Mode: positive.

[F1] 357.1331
add_peak(137.0596, 100) "C8H9O2+"
add_peak(203.0704, 88) "C12H11O3+ loss of C8H10O3"
add_peak(205.0498, 77) "C11H9O4+ loss of C9H12O2"
add_peak(215.0709, 56) "C13H11O3+ loss of C7H10O3"
add_peak(357.1362, 49) "precursor"
add_peak(177.0543, 49) "C10H9O3+ loss of C10H12O3"
add_peak(277.0856, 45) "C18H13O3+ loss of C2H8O3"
add_peak(123.0428, 41)
add_peak(309.1125, 35) "C19H17O4+ loss of CH4O2"
add_peak(307.0964, 34) "C19H15O4+ loss of CH6O2"
What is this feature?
The ion is C20H21O6+. Retention 3.2 min.

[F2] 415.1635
add_peak(245.0696, 100) "C9H6FN8+ loss of C9H14O3"
add_peak(263.0802, 54)
add_peak(415.1642, 28) "precursor"
add_peak(227.0591, 24) "C11H6FN5+•"
add_peak(89.0598, 11)
add_peak(133.0860, 5)
add_peak(246.0729, 5)
add_peak(87.0441, 4)
What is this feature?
Formula only (level 4): C18H19FN8O3, [M+H]+. Retention 3.3 min.

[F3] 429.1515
add_peak(89.0598, 100) "C4H9O2+"
add_peak(232.0705, 95) "C11H13NaO4+•"
add_peak(429.1526, 83) "precursor"
add_peak(133.0859, 36) "C6H13O3+"
add_peak(87.0442, 28) "C4H7O2+"
add_peak(217.0480, 6) "C10H10NaO4+"
add_peak(73.0286, 5) "C3H5O2+"
add_peak(233.0767, 5)
add_peak(177.1113, 4)
add_peak(284.7313, 3)
Identity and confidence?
Likely formula C21H26O8 ([M+Na]+, ion C21H26NaO8+). Retention 3.3 min.
Chance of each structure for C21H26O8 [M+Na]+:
  COc1cc(C(O)C(CO)Oc2c(OC)cc(C=CCO)cc2OC)ccc1O 45%
  COc1cc(C(O)C(C)Oc2c(OC)cc(C=CCO)cc2OC)cc(O)c1O (in silico) 3%
  other 52%

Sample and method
Instrument: Q Exactive
Study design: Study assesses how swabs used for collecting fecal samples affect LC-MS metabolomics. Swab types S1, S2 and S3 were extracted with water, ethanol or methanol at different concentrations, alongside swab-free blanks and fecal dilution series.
Method: C18 RP-UHPLC Q Exactive positive
Run type: blank
Dataset: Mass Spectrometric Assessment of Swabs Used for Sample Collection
